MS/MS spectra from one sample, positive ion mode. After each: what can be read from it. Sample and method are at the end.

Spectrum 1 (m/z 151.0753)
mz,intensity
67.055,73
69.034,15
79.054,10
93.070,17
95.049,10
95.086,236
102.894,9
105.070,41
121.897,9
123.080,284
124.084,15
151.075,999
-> Composition C9H11O2+; not identified further. Retention time: 256 s.
Peaks:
  67.055 C5H7+ loss of C4H4O2
  69.034 C4H5O+ loss of C5H6O
  93.070 C7H9+ loss of C2H2O2
  95.086 C7H11+ loss of C2O2
  105.070 C8H9+ loss of CH2O2
  123.080 C8H11O+ loss of CO
  151.075 C9H11O2+ precursor

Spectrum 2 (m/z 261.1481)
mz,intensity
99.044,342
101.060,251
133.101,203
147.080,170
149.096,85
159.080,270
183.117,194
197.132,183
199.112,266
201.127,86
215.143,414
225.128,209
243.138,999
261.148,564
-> Composition C16H21O3+; not identified further. Retention time: 256 s.
Peaks:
  99.044 C5H7O2+
  101.060 C5H9O2+
  133.101 C10H13+
  147.080 C10H11O+
  149.096 C10H13O+
  159.080 C11H11O+
  183.117 C14H15+ loss of C2H6O3
  197.132 C15H17+ loss of CH2O2 + H2O
  199.112 C14H15O+ loss of C2H6O2
  201.127 C14H17O+ loss of C2H4O2
  215.143 C15H19O+ loss of CH2O2
  225.128 C16H17O+ loss of 2 H2O
  243.138 C16H19O2+ loss of H2O
  261.148 C16H21O3+ precursor

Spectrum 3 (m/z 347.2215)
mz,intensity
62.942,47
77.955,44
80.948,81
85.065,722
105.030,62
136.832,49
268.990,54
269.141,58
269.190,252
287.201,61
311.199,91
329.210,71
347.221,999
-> C21H31O4+; most likely C21H30O4 as [M+H]+. No structure assigned. Likely class: Steroids and steroid derivatives. Retention time: 261 s.
Chance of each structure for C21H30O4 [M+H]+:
  CC(=O)C1CCC2C3=CC(=O)C4CC(O)C(O)CC4(C)C3CCC12C (0.06)
  CC(=O)C1CCC2C3C(=O)C=C4CC(O)CCC4(C)C3C(O)CC12C (0.06)
  6beta,11alpha-Dihydroxyprogesterone, CC(=O)C1CCC2C3CC(O)C4=CC(=O)CCC4(C)C3C(O)CC12C (0.06)
  CC(=O)C1CCC2C3CC(O)C4=CC(=O)CCC4(C)C3(O)CCC12C (0.06)
  CC(=O)C1CCC2C3CC(O)C4=CC(=O)CC(O)C4(C)C3CCC12C (0.03)
  something else (0.73)
Peaks:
  85.065 C5H9O+
  269.190 C19H25O+ loss of C2H6O3
  287.201 C19H27O2+ loss of C2H4O2
  329.210 C21H29O3+ loss of H2O
  347.221 C21H31O4+ precursor

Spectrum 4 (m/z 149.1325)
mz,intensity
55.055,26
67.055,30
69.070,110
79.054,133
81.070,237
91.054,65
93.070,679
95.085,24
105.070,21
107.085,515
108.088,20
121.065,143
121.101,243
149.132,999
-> Composition C11H17+; not identified further. Retention time: 264 s.
Peaks:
  67.055 C5H7+ loss of C6H10
  69.070 C5H9+ loss of C6H8
  79.054 C6H7+ loss of C5H10
  81.070 C6H9+ loss of C5H8
  91.054 C7H7+ loss of C4H10
  93.070 C7H9+ loss of C4H8
  107.085 C8H11+ loss of C3H6
  121.101 C9H13+ loss of C2H4
  149.132 C11H17+ precursor

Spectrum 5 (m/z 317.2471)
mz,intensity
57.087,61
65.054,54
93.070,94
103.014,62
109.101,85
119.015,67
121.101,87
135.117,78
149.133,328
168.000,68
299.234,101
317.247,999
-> Composition C21H33O2+; not identified further. Retention time: 266 s.
Chance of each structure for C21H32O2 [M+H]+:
  C=C1CCC2C(C)(C)CCCC2(C)C1CCC1(C)C=CC(=O)O1 (0.16)
  3-Ethynyl-5alpha-androstane-3beta,17beta-diol, C#CC1(O)CCC2(C)C(CCC3C4CCC(O)C4(C)CCC32)C1 (0.06)
  something else (0.78)
Peaks:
  93.070 C7H9+
  109.101 C8H13+
  121.101 C9H13+
  135.117 C10H15+
  149.133 C11H17+
  317.247 C21H33O2+ precursor

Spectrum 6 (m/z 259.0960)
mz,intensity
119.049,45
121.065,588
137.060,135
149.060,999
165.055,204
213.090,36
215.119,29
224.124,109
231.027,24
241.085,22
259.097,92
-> C15H14O4, seen as [M+H]+; assigned to O-Desmethylangolensin, CC(C(=O)c1ccc(O)cc1O)c1ccc(O)cc1. Likely class: Stilbenes. Retention time: 266 s.
Chance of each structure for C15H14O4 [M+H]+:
  O-Desmethylangolensin, CC(C(=O)c1ccc(O)cc1O)c1ccc(O)cc1 (0.96)
  something else (0.04)
Peaks:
  119.049 C8H7O+
  121.065 C8H9O+ (piece *C(C)c1ccc(O)cc1)
  137.060 C8H9O2+
  149.060 C9H9O2+ (piece *C(=O)C(C)c1ccc(O)cc1)
  165.055 C9H9O3+ (piece *C(C)C(=O)c1ccc(O)cc1O)
  259.097 C15H15O4+ precursor

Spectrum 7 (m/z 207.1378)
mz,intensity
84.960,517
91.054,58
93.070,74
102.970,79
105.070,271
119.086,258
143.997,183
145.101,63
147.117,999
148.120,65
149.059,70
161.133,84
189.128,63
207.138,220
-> Composition C13H19O2+; not identified further. Retention time: 270 s.
Peaks:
  91.054 C7H7+
  93.070 C7H9+
  105.070 C8H9+
  119.086 C9H11+ loss of C4H8O2
  145.101 C11H13+ loss of C2H6O2
  147.117 C11H15+ loss of C2H4O2
  161.133 C12H17+ loss of CH2O2
  189.128 C13H17O+ loss of H2O
  207.138 C13H19O2+ precursor

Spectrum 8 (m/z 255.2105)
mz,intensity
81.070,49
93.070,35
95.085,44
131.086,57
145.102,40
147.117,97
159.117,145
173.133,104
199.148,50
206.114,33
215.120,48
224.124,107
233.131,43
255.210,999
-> Composition C19H27+; not identified further. Retention time: 271 s.
Chance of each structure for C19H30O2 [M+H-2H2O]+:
  Androsterone, CC12CCC3C(CCC4CC(O)CCC43C)C1CCC2=O (0.12)
  CC12C=CCC1C1C(O)CC3CC(O)CCC3(C)C1CC2 (0.06)
  something else (0.82)
Peaks:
  81.070 C6H9+
  93.070 C7H9+
  95.085 C7H11+
  131.086 C10H11+
  145.102 C11H13+
  147.117 C11H15+
  159.117 C12H15+ loss of C7H12
  173.133 C13H17+ loss of C6H10
  199.148 C15H19+ loss of C4H8
  255.210 C19H27+ precursor

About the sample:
Organism or sample type: Rattus norvegicus
Acquired on: Q Exactive
Extract: 50% MeOH
Material: cecum
Setting: site MI
Method: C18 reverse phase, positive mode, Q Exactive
Study: CMI - SEED - Cecum Metabolomics
Keywords: rat, cecum, SEED, CMI
